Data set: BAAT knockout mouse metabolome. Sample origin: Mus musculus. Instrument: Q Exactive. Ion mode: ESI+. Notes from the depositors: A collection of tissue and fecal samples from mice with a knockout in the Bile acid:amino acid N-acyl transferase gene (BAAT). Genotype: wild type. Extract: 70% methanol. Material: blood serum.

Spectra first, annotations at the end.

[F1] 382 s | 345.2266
189.1120  999 "C9H17O4+"
97.1011  403 "C7H13+"
125.0961  352 "C8H13O+"
55.0544  227 "C4H7+"
83.0854  193 "C6H11+"
139.1116  156 "C9H15O+"
69.0698  133 "C5H9+"
107.0853  101 "C8H11+"
81.0699  100 "C6H9+"
157.1220  88 "C9H17O2+"
67.0543  80 "C5H7+"
121.1013  67 "C9H13+"
93.0697  57 "C7H9+"
171.1015  52 "C9H15O3+"
153.0909  47 "C9H13O2+"
69.0336  46 "C4H5O+"
79.0540  43 "C6H7+"
91.0683  42
95.0855  34
[F2] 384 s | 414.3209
85.0283  999 "C4H5O2+"
414.3206  476 "C23H44NO5+ (precursor)"
60.0809  126 "C3H10N+"
57.0337  63 "C3H5O+"
104.9891  52
62.9166  46
58.0655  40 "C3H8N+"
[F3] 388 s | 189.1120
97.1011  999 "C7H13+"
125.0961  823 "C8H13O+"
55.0544  649 "C4H7+"
83.0854  516 "C6H11+"
121.9725  477
120.9646  455
189.1122  429 "C9H17O4+ (precursor)"
107.0854  203 "C8H11+"
165.9626  150
79.0542  134 "C6H7+"
67.0542  122 "C5H7+"
119.9948  90
69.0332  84 "C4H5O+"
69.0699  83 "C5H9+"
156.1022  76
150.0073  75
[F4] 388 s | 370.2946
85.0283  999 "C4H5O2+"
370.2943  465 "C21H40NO4+ (precursor)"
60.0809  101 "C3H10N+"
311.2219  40
[F5] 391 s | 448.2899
413.2523  999 "C22H37O7+"
69.0698  497 "C5H9+"
257.1741  494 "C14H25O4+"
83.0854  480 "C6H11+"
243.1583  367 "C13H23O4+"
189.1117  288 "C9H17O4+"
125.0959  272 "C8H13O+"
175.0963  256 "C8H15O4+"
97.1010  244 "C7H13+"
55.0544  185 "C4H7+"
111.0803  183 "C7H11O+"
157.0856  96 "C8H13O3+"
93.0698  56 "C7H9+"
139.0749  56 "C8H11O2+"
67.0541  51 "C5H7+"
107.0855  51 "C8H11+"
81.0698  45 "C6H9+"
171.1011  38
79.0542  33
129.0909  31
239.1631  31
153.0908  31
[F6] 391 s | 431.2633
83.0854  999 "C6H11+"
413.2525  919 "C22H37O7+"
69.0698  883 "C5H9+"
55.0544  560 "C4H7+"
257.1743  534 "C14H25O4+"
243.1586  417 "C13H23O4+"
125.0960  404 "C8H13O+"
97.1010  399 "C7H13+"
175.0964  396 "C8H15O4+"
189.1121  311 "C9H17O4+"
111.0804  245 "C7H11O+"
107.0853  126 "C8H11+"
67.0542  114 "C5H7+"
157.0857  104 "C8H13O3+"
79.0541  102 "C6H7+"
93.0698  97 "C7H9+"
139.0756  90 "C8H11O2+"
153.0911  66 "C9H13O2+"
81.0701  59 "C6H9+"
171.1020  53 "C9H15O3+"
109.0651  50 "C7H9O+"
55.0182  50 "C3H3O+"
129.0912  50 "C7H13O2+"
95.0855  41 "C7H11+"
239.1639  38
133.0652  33
69.0336  32
[F7] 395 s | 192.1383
119.0491  999 "C8H7O+"
192.1379  660 "C12H18NO+ (precursor)"
109.0647  105 "C7H9O+"
100.0757  64 "C5H10NO+"
146.0963  52 "C10H12N+"
91.0677  45
91.0622  37
176.9207  36
86.9609  35
151.9760  33
172.8646  33
88.9369  31
[F8] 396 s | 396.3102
85.0283  999 "C4H5O2+"
396.3101  595 "C23H42NO4+ (precursor)"
60.0809  133 "C3H10N+"
69.0698  61 "C5H9+"
81.0698  39
95.0855  37
83.0856  33
55.0544  32
57.0338  32
144.1019  31
[F9] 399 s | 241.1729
241.1729  999 "C13H25N2S+ (precursor)"
100.1119  537 "C6H14N+ from *NC1CCCCC1"
83.0854  402 "C6H11+ from *C1CCCCC1"
55.0544  138 "C4H7+"
77.0166  119
159.0952  73 "C7H15N2S+ from *NC(=S)NC1CCCCC1"
59.9904  40 "CH2NS+"
142.0687  27 "C7H12NS+ from *C(=S)NC1CCCCC1"
[F10] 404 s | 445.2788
257.1742  999 "C14H25O4+"
427.2682  859 "C23H39O7+"
69.0698  664 "C5H9+"
125.0960  649 "C8H13O+"
97.1011  638 "C7H13+"
189.1119  493 "C9H17O4+"
55.0544  492 "C4H7+"
83.0854  256 "C6H11+"
107.0854  236 "C8H11+"
79.0540  136 "C6H7+"
67.0543  123 "C5H7+"
81.0698  95 "C6H9+"
171.1011  88 "C9H15O3+"
153.0910  81 "C9H13O2+"
239.1638  69 "C14H23O3+"
93.0698  67 "C7H9+"
69.0334  65 "C4H5O+"
135.0804  50 "C9H11O+"
55.0180  44 "C3H3O+"
109.0643  42 "C7H9O+"
221.1525  41 "C14H21O2+"
111.0803  37
[F11] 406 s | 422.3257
85.0283  999 "C4H5O2+"
422.3262  737 "C25H44NO4+ (precursor)"
67.0543  211 "C5H7+"
60.0809  160 "C3H10N+"
95.0856  155 "C7H11+"
81.0697  147 "C6H9+"
109.1013  81 "C8H13+"
55.0545  46 "C4H7+"
123.1167  41 "C9H15+"
144.1025  37
104.1069  34
57.0338  32
128.9850  31
[F12] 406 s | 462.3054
427.2685  999 "C23H39O7+"
257.1743  865 "C14H25O4+"
97.1011  592 "C7H13+"
69.0698  576 "C5H9+"
125.0960  517 "C8H13O+"
189.1122  449 "C9H17O4+"
55.0545  388 "C4H7+"
83.0854  243 "C6H11+"
107.0854  230 "C8H11+"
119.0854  225 "C9H11+"
67.0543  131 "C5H7+"
153.0912  124 "C9H13O2+"
120.0890  123
79.0541  102 "C6H7+"
81.0696  95 "C6H9+"
69.0334  94 "C4H5O+"
135.0807  90 "C9H11O+"
93.0698  73 "C7H9+"
171.1016  70 "C9H15O3+"
239.1633  65 "C14H23O3+"
229.1436  52 "C12H21O4+"
111.0802  46 "C7H11O+"
57.9539  39
[F13] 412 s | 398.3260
85.0283  999 "C4H5O2+"
398.3256  427 "C23H44NO4+ (precursor)"
60.0809  116 "C3H10N+"
57.0337  36
[F14] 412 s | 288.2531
106.0862  999 "C4H12NO2+"
88.0756  602 "C4H10NO+"
288.2528  195 "C16H34NO3+ (precursor)"
70.0651  190 "C4H8N+"
227.2005  139 "C14H27O2+"
57.0701  98 "C4H9+"
91.0695  37
[F15] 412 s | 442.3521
85.0283  999 "C4H5O2+"
442.3520  816 "C25H48NO5+ (precursor)"
60.0809  121 "C3H10N+"
57.0338  45 "C3H5O+"
69.0699  37
81.0697  34
95.0854  34
[F16] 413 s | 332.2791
270.2425  999 "C16H32NO2+"
88.0754  491 "C4H10NO+"
150.1123  413 "C6H16NO3+"
259.1895  323 "C14H27O4+"
203.1278  286 "C10H19O4+"
149.0595  245
139.1115  220 "C9H15O+"
121.1009  200 "C9H13+"
70.0649  191 "C4H8N+"
314.2695  154 "C18H36NO3+"
57.0701  149 "C4H9+"
81.0698  129 "C6H9+"
69.0699  110 "C5H9+"
105.0331  94 "C7H5O+"
95.0854  86 "C7H11+"
93.0700  85 "C7H9+"
332.2797  81 "C18H38NO4+ (precursor)"
226.2175  72
132.1024  71 "C6H14NO2+"
268.8743  68
215.7818  60
112.9717  57
87.0662  54
67.0542  51 "C5H7+"
65.9190  44
[F17] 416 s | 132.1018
86.0963  999 "C5H12N+"
97.0094  132
88.0041  117
98.0070  68
89.0018  56
69.0698  40
115.9640  33
[F18] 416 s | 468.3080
104.1068  999 "C5H14NO+"
184.0731  862 "C5H15NO4P+"
86.0963  496 "C5H12N+"
468.3076  358 "C22H47NO7P+ (precursor)"
124.9997  268 "C2H6O4P+"
60.0809  156 "C3H10N+"
450.2969  81 "C22H45NO6P+"
71.0729  53
57.0701  41 "C4H9+"

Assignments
F1 (345.2266): C18H33O6+; most likely C18H32O6 as [M+H]+. No structure assigned.
Ranked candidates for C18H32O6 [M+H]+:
O=C(O)CCCCCCCCOC(=O)CCCCCCCC(=O)O (in silico) (10%)
CCCCCCC(CC(=O)O)OC(=O)CCCCCCCC(=O)O (in silico) (3%)
other (87%)
F2 (414.3209): [M+H]+ of CAR 16:1;O, C23H43NO5 (rule-based lipid annotation). Only the carbons, unsaturation and extra oxygens of the chain are known.
F3 (189.1120): The ion is C9H17O4+. Class: Fatty Acyls. (p = 1.00)
F4 (370.2946): [M+H]+ of CAR 14:1, C21H39NO4 (rule-based lipid annotation). The chain is known only by its carbons and double bonds.
F5 (448.2899): C22H42NO8+; most likely C22H38O8 as [M+NH4]+. No structure assigned. Class: Fatty Acyls. (p = 1.00).
Ranked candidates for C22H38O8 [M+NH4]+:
CC(C)(COC(=O)CCCCCCCC(=O)O)COC(=O)CCCCCCC(=O)O (in silico) (12%)
9-[4-(8-carboxyoctanoyloxy)butoxy]-9-oxononanoic acid, O=C(O)CCCCCCCC(=O)OCCCCOC(=O)CCCCCCCC(=O)O (4%)
other (84%)
F6 (431.2633): C22H39O8+; most likely C22H38O8 as [M+H]+. No structure assigned. (p = 0.99).
Ranked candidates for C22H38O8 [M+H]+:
CC(C)(COC(=O)CCCCCCCC(=O)O)COC(=O)CCCCCCC(=O)O (in silico) (22%)
other (78%)
F7 (192.1383): The ion is C12H18NO+. Class: Benzene and substituted derivatives.
F8 (396.3102): The ion is C23H42NO4+. Class: Fatty Acyls.
F9 (241.1729): [M+H]+ of N,N'-Dicyclohexylthiourea (C13H24N2S); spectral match. S=C(NC1CCCCC1)NC1CCCCC1
F10 (445.2788): C23H41O8+; most likely C23H40O8 as [M+H]+. No structure assigned. (p = 0.99).
Ranked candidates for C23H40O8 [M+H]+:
CC(C)(COC(=O)CCCCCCCC(=O)O)COC(=O)CCCCCCCC(=O)O (in silico) (14%)
other (86%)
F11 (422.3257): The ion is C25H44NO4+. Class: Fatty Acyls. (p = 1.00)
F12 (462.3054): C23H44NO8+; most likely C23H40O8 as [M+NH4]+. No structure assigned. (p = 1.00).
Ranked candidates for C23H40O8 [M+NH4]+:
CC(C)(COC(=O)CCCCCCCC(=O)O)COC(=O)CCCCCCCC(=O)O (in silico) (13%)
O=C(O)CCCCCCCC(=O)OCCCCCOC(=O)CCCCCCCC(=O)O (in silico) (3%)
other (84%)
F13 (398.3260): [M+H]+ of CAR 16:1, C23H43NO4 (rule-based lipid annotation).
F14 (288.2531): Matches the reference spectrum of Lauryl diethanolamide. Formula C16H33NO3, ion [M+H]+, structure C(CCCC)CCCCCCC(=O)N(CCO)CCO. Branching and double-bond position are not determined by this spectrum. (Lipids and lipid-like molecules > Fatty Acyls)
F15 (442.3521): [M+H]+ of CAR 18:1;O, C25H47NO5 (rule-based lipid annotation). Only the carbons, unsaturation and extra oxygens of the chain are known.
F16 (332.2791): C18H38NO4+; most likely C18H37NO4 as [M+H]+. No structure assigned. Class: Fatty Acyls. (p = 0.97).
Ranked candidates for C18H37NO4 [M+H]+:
CCCCCCCCCCCC(=O)N(CCO)CCOCCO (in silico) (19%)
other (81%)
F17 (132.1018): C6H14NO2+; most likely C6H13NO2 as [M+H]+. No structure assigned. Class: Carboxylic acids and derivatives. (p = 1.00).
Ranked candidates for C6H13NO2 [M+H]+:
Leucine, CC(C)CC(N)C(=O)O (13%)
Isoleucine, CCC(C)C(N)C(=O)O (6%)
Norleucine, CCCCC(N)C(=O)O (4%)
other (77%)
F18 (468.3080): Fragments are those of a lysophosphatidylcholine. Mass fits LPC 14:0, C22H46NO7P, as [M+H]+.
